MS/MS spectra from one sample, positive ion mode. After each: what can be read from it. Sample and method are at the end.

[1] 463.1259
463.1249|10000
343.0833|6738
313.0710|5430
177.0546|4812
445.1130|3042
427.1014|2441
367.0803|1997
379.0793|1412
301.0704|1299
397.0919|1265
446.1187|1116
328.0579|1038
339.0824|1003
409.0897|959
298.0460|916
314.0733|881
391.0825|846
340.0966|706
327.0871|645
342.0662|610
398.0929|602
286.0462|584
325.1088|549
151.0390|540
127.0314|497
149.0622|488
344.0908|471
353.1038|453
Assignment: Ion formula C22H23O11+; adduct and structure open. Class: Flavonoids. tR 156 s.
Annotated peaks: 463.1249 C22H23O11+ precursor; 445.1130 C22H21O10+ loss of H2O; 397.0919 C21H17O8+ loss of CH6O3; 391.0825 C22H15O7+ loss of H8O4; 353.1038 C20H17O6+; 343.0833 C18H15O7+; 328.0579 C17H12O7+•; 327.0871 C18H15O6+; 325.1088 C19H17O5+; 313.0710 C17H13O6+; 301.0704 C16H13O6+; 177.0546 C10H9O3+; 151.0390 C8H7O3+

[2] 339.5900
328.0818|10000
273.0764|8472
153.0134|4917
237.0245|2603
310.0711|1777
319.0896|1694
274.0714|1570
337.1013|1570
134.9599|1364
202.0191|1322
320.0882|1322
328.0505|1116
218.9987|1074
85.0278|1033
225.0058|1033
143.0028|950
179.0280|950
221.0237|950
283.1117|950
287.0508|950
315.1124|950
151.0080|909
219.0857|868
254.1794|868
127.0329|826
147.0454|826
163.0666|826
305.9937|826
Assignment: No annotation. tR 158 s.

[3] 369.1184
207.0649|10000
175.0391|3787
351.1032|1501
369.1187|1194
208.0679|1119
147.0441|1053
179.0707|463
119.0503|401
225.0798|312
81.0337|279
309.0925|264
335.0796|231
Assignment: Ion formula C17H21O9+; adduct and structure open. Class: Cinnamic acids and derivatives. tR 171 s.
Annotated peaks: 369.1187 C17H21O9+ precursor; 207.0649 C11H11O4+; 179.0707 C10H11O3+; 175.0391 C10H7O3+; 147.0441 C9H7O2+; 119.0503 C8H7O+

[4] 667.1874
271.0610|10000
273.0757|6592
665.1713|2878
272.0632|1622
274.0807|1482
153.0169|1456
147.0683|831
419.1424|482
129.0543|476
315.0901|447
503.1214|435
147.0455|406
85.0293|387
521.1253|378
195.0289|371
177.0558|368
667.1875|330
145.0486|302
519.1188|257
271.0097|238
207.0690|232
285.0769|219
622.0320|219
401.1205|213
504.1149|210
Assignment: Likely formula C30H34O17 ([M+H]+, ion C30H35O17+). Class: Flavonoids. tR 182 s.
Annotated peaks: 667.1875 C30H35O17+ precursor; 503.1214 C24H23O12+; 273.0757 C15H13O5+; 271.0610 C15H11O5+; 129.0543 C6H9O3+

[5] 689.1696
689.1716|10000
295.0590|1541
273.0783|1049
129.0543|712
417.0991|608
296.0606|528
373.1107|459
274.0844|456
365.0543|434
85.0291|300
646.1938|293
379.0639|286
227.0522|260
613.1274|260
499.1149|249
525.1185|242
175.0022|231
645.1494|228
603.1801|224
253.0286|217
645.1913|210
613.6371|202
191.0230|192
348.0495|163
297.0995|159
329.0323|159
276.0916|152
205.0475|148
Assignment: Ion formula C30H34NaO17+; adduct and structure open. tR 188 s.
Annotated peaks: 689.1716 C30H34NaO17+ precursor; 379.0639 C15H16NaO10+; 373.1107 C14H22NaO10+; 348.0495 C16H12O9+•; 329.0323 C7H14NaO13+; 295.0590 C15H12NaO5+; 227.0522 C8H12NaO6+; 205.0475 C9H10NaO4+; 129.0543 C6H9O3+; 85.0291 C4H5O2+

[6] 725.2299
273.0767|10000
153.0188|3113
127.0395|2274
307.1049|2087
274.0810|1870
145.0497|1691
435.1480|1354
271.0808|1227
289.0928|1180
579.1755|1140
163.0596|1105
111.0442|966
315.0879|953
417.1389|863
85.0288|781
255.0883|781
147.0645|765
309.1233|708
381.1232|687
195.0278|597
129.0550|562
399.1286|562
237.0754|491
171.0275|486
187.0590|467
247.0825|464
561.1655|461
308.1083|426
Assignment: C33H40O18, [M+H]+: Melitidin or an isomer (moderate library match). CC1OC(OC2C(Oc3cc(O)c4c(c3)OC(c3ccc(O)cc3)CC4=O)OC(COC(=O)CC(C)(O)CC(=O)O)C(O)C2O)C(O)C(O)C1O. tR 189 s.
Annotated peaks: 417.1389 C18H25O11+; 399.1286 C18H23O10+; 315.0879 C17H15O6+; 289.0928 C12H17O8+; 273.0767 C15H13O5+; 271.0808 C12H15O7+; 247.0825 C10H15O7+; 237.0754 C12H13O5+; 163.0596 C6H11O5+; 153.0188 C7H5O4+; 147.0645 C6H11O4+; 145.0497 C6H9O4+; 129.0550 C6H9O3+; 127.0395 C6H7O3+; 111.0442 C6H7O2+; 85.0288 C4H5O2+

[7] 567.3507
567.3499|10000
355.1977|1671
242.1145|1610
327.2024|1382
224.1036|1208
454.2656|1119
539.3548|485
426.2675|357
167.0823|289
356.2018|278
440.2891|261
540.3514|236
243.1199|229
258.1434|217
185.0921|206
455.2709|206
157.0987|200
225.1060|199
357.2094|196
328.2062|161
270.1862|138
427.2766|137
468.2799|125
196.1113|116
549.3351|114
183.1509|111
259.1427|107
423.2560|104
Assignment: Likely formula C27H46N6O7 ([M+H]+, ion C27H47N6O7+). Class: Carboxylic acids and derivatives. tR 224 s.
Annotated peaks: 567.3499 C27H47N6O7+ precursor; 539.3548 C26H47N6O6+ loss of CO; 454.2656 C21H36N5O6+; 423.2560 C16H35N6O7+; 357.2094 C11H29N6O7+; 355.1977 C16H27N4O5+; 327.2024 C15H27N4O4+; 270.1862 C18H24NO+; 258.1434 C9H18N6O3+•; 242.1145 C10H16N3O4+; 224.1036 C10H14N3O3+; 185.0921 C8H13N2O3+; 167.0823 C8H11N2O2+
Possible structures for C27H46N6O7 [M+H]+ (probability): Cyclo(glycylleucylvalylleucylprolylseryl), CC(C)CC1N=C(O)C(C(C)C)N=C(O)C(CC(C)C)N=C(O)CN=C(O)C(CO)N=C(O)C2CCCN2C1=O (0.09); CCC(C)C1NC(=O)CNC(=O)C(CO)NC(=O)C2CCCN2C(=O)C(C(C)CC)NC(=O)C(C(C)C)NC1=O (in silico) (0.06); something else (0.85)

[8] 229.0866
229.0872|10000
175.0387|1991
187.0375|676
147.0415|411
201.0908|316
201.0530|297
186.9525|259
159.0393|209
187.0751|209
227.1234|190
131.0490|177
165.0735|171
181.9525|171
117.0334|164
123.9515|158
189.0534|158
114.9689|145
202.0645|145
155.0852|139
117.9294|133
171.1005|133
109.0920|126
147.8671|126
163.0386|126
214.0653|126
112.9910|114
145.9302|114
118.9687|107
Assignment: Ion formula C14H13O3+; adduct and structure open. Class: Coumarins and derivatives. tR 239 s.
Annotated peaks: 229.0872 C14H13O3+ precursor; 201.0908 C13H13O2+ loss of CO; 187.0751 C12H11O2+ loss of C2H2O; 175.0387 C10H7O3+ loss of C4H6; 163.0386 C9H7O3+ loss of C5H6; 155.0852 C12H11+ loss of C2H2O3; 131.0490 C9H7O+ loss of C5H6O2; 117.0334 C8H5O+
Possible structures (probability): Marmesin, CC(C)(O)C1Cc2cc3ccc(=O)oc3cc2O1 as [M+H-H2O]+ (0.18); 2-prop-1-en-2-yl-2,3-dihydrofuro[2,3-g]chromen-6-one, C=C(C)C1Cc2cc3oc(=O)ccc3cc2O1 as [M+H]+ (0.12); angenomalin, C=C(C)C1Cc2c(ccc3ccc(=O)oc23)O1 as [M+H]+ (0.10); something else (0.60)

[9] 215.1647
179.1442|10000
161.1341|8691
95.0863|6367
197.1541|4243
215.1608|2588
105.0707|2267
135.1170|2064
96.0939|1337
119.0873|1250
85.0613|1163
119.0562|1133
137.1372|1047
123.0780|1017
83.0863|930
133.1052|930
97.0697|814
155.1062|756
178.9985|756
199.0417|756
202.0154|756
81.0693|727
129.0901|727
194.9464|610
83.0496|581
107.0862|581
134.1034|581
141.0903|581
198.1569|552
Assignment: Likely formula C12H22O3 ([M+H]+, ion C12H23O3+). tR 261 s.
Annotated peaks: 197.1541 C12H21O2+ loss of H2O; 179.1442 C12H19O+ loss of 2 H2O; 155.1062 C9H15O2+ loss of C3H8O; 135.1170 C10H15+ loss of C2H8O3; 107.0862 C8H11+; 105.0707 C8H9+; 95.0863 C7H11+; 83.0863 C6H11+; 83.0496 C5H7O+; 81.0693 C6H9+

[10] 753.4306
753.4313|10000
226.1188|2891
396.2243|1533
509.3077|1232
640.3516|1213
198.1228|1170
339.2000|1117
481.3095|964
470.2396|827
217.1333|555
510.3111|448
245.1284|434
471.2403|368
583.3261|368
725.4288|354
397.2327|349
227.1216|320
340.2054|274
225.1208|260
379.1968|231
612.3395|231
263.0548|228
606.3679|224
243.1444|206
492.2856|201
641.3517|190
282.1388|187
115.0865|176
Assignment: Likely formula C38H56N8O8 ([M+H]+, ion C38H57N8O8+). tR 273 s.
Annotated peaks: 753.4313 C38H57N8O8+ precursor; 640.3516 C37H46N5O5+; 612.3395 C32H46N5O7+; 492.2856 C29H38N3O4+; 470.2396 C24H32N5O5+; 396.2243 C18H30N5O5+; 339.2000 C11H27N6O6+; 263.0548 C13H11O6+; 245.1284 C14H17N2O2+; 226.1188 C10H16N3O3+; 217.1333 C13H17N2O+; 198.1228 C7H14N6O+•; 115.0865 C5H11N2O+

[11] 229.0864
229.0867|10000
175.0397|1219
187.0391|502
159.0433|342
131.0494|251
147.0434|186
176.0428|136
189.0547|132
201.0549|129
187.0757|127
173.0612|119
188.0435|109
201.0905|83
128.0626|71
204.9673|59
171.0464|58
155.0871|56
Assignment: Likely formula C14H12O3 ([M+H]+, ion C14H13O3+). tR 330 s.
Annotated peaks: 229.0867 C14H13O3+ precursor; 201.0905 C13H13O2+ loss of CO; 201.0549 C12H9O3+ loss of C2H4; 189.0547 C11H9O3+ loss of C3H4; 187.0757 C12H11O2+ loss of C2H2O; 187.0391 C11H7O3+ loss of C3H6; 175.0397 C10H7O3+ loss of C4H6; 147.0434 C9H7O2+ loss of C5H6O; 131.0494 C9H7O+ loss of C5H6O2
Possible structures for C14H12O3 [M+H]+ (probability): Seselin, CC1(C)C=Cc2c(ccc3ccc(=O)oc23)O1 (0.19); Xanthyletin, CC1(C)C=Cc2cc3ccc(=O)oc3cc2O1 (0.11); something else (0.70)

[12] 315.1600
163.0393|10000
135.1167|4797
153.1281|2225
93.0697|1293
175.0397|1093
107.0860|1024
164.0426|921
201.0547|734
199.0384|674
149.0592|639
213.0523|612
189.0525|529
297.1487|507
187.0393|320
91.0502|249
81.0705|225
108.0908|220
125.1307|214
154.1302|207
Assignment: Ion formula C19H23O4+; adduct and structure open. tR 368 s.
Annotated peaks: 297.1487 C19H21O3+ loss of H2O; 201.0547 C12H9O3+; 199.0384 C12H7O3+; 175.0397 C10H7O3+; 163.0393 C9H7O3+; 153.1281 C10H17O+; 149.0592 C9H9O2+; 135.1167 C10H15+; 107.0860 C8H11+; 93.0697 C7H9+

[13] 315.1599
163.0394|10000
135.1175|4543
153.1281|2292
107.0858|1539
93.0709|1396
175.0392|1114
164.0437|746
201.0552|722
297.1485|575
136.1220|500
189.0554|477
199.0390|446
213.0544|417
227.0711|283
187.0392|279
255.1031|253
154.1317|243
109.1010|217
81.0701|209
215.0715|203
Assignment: Ion formula C19H23O4+; adduct and structure open. tR 369 s.
Annotated peaks: 297.1485 C19H21O3+ loss of H2O; 213.0544 C13H9O3+; 201.0552 C12H9O3+; 199.0390 C12H7O3+; 189.0554 C11H9O3+; 175.0392 C10H7O3+; 163.0394 C9H7O3+; 153.1281 C10H17O+; 135.1175 C10H15+; 107.0858 C8H11+; 93.0709 C7H9+

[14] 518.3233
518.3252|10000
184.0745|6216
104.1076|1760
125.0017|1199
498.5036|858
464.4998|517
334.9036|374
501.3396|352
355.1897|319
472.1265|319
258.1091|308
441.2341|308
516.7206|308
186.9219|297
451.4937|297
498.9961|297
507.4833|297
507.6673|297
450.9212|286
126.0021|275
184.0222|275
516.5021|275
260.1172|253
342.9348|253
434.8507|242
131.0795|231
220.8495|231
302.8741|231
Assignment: lysophosphatidylcholine; LPC 18:3; C26H48NO7P; [M+H]+. tR 392 s.
Annotated peaks: 518.3252 C26H49NO7P+ precursor; 355.1897 C15H32O7P+; 184.0745 C5H15NO4P+; 104.1076 C5H14NO+

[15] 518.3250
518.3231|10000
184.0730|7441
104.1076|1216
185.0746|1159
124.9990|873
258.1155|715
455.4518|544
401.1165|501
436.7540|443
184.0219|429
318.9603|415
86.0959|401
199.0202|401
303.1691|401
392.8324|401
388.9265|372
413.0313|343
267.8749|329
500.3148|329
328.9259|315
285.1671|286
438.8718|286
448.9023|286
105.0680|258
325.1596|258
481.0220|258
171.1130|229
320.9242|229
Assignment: [M+H]+ of LPC 18:3, C26H48NO7P (rule-based lipid annotation). Double-bond position and branching are not determined. tR 393 s.
Annotated peaks: 518.3231 C26H49NO7P+ precursor; 500.3148 C26H47NO6P+ loss of H2O; 184.0730 C5H15NO4P+; 104.1076 C5H14NO+; 86.0959 C5H12N+

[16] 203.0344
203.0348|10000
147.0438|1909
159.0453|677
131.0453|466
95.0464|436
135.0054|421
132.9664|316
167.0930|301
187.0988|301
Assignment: Likely formula C11H6O4 ([M+H]+, ion C11H7O4+). Class: Coumarins and derivatives. tR 404 s.
Annotated peaks: 203.0348 C11H7O4+ precursor; 159.0453 C10H7O2+ loss of CO2; 147.0438 C9H7O2+ loss of C2O2
Possible structures for C11H6O4 [M+H]+ (probability): Xanthotoxol, O=c1ccc2cc3ccoc3c(O)c2o1 (0.26); Bergaptol, O=c1ccc2c(O)c3ccoc3cc2o1 (0.14); Heratomol, O=c1ccc2cc(O)c3occc3c2o1 (0.06); Isobergaptol, O=c1ccc2c(O)cc3occc3c2o1 (0.04); something else (0.50)

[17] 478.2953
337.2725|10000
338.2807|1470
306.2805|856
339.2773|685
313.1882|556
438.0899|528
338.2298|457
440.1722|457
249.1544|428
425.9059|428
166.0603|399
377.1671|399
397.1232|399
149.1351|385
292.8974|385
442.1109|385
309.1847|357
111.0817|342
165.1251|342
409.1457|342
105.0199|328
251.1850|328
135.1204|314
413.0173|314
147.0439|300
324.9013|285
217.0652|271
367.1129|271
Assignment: Level 3: LPE 18:2 | C23H44NO7P | [M+H]+. tR 407 s.
Annotated peaks: 306.2805 C20H36NO+

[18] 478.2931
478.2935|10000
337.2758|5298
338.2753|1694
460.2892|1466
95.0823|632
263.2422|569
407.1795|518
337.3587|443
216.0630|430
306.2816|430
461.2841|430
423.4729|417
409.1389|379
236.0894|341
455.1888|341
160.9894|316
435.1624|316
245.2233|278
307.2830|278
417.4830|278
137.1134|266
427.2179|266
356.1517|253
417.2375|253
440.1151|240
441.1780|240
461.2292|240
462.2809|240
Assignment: Lipid: LPE 18:2 (C23H44NO7P, [M+H]+). The chain is known only by its carbons and double bonds. tR 415 s.
Annotated peaks: 478.2935 C23H45NO7P+ precursor; 216.0630 C5H15NO6P+

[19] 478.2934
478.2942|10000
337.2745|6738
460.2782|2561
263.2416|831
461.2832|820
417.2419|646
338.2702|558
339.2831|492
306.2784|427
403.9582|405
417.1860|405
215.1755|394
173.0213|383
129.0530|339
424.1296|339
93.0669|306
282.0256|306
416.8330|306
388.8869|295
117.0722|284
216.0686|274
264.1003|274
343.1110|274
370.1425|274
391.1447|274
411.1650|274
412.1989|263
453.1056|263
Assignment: [M+H]+ of LPE 18:2, C23H44NO7P (rule-based lipid annotation). tR 416 s.
Annotated peaks: 478.2942 C23H45NO7P+ precursor; 417.2419 C21H38O6P+ loss of C2H7NO; 338.2702 C20H36NO3+; 337.2745 C21H37O3+; 264.1003 C10H19NO5P+; 173.0213 C3H10O6P+

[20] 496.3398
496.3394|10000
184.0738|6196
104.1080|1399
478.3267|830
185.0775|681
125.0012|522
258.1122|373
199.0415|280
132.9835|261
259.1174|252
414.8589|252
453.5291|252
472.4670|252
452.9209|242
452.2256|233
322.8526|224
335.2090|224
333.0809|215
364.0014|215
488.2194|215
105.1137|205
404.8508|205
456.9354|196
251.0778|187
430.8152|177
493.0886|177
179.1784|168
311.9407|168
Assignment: Lipid: LPC 16:0 (C24H50NO7P, [M+H]+). The spectrum gives chain length, not branching or attachment site. tR 437 s.
Annotated peaks: 496.3394 C24H51NO7P+ precursor; 184.0738 C5H15NO4P+; 104.1080 C5H14NO+

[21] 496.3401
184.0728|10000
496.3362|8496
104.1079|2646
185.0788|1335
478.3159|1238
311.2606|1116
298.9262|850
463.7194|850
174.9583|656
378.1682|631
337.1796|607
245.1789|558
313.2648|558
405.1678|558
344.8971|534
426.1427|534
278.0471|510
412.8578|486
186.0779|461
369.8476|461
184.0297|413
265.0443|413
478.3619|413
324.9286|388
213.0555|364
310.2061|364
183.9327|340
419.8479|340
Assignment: LPC 16:0, C24H50NO7P, [M+H]+; lysophosphatidylcholine by its class-specific fragments. Branching and the place of the chain on the backbone are not determined. tR 440 s.
Annotated peaks: 496.3362 C24H51NO7P+ precursor; 311.2606 C22H33N+•; 184.0728 C5H15NO4P+; 104.1079 C5H14NO+

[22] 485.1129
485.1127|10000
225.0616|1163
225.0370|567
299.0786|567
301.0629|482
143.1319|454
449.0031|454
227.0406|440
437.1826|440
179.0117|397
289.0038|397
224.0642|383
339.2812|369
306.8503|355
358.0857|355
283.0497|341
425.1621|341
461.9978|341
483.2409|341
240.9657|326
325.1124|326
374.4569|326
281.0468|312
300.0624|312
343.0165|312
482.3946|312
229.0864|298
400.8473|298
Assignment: Ion formula C23H21F3N2NaO3S+; adduct and structure open. Another ion of the same compound would help confirm this. tR 547 s.
Annotated peaks: 485.1127 C23H21F3N2NaO3S+ precursor; 343.0165 C17H6F3N2OS+; 281.0468 C11H12F3O3S+; 225.0616 C9H9F3N2Na+

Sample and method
Sample origin: Citrus sinensis
Instrument: maXis 4G
Study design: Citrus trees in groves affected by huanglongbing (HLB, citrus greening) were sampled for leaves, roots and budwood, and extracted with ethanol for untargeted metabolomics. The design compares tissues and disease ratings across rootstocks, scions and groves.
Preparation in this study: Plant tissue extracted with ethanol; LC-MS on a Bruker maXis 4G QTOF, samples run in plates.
Sample metadata: strain: Ruby Red; genotype: rootstock: 897 (Cleo x Flying Dragon Trifoliate); material: Leaf; hlb disease rating: 2; health: Survivor
Study: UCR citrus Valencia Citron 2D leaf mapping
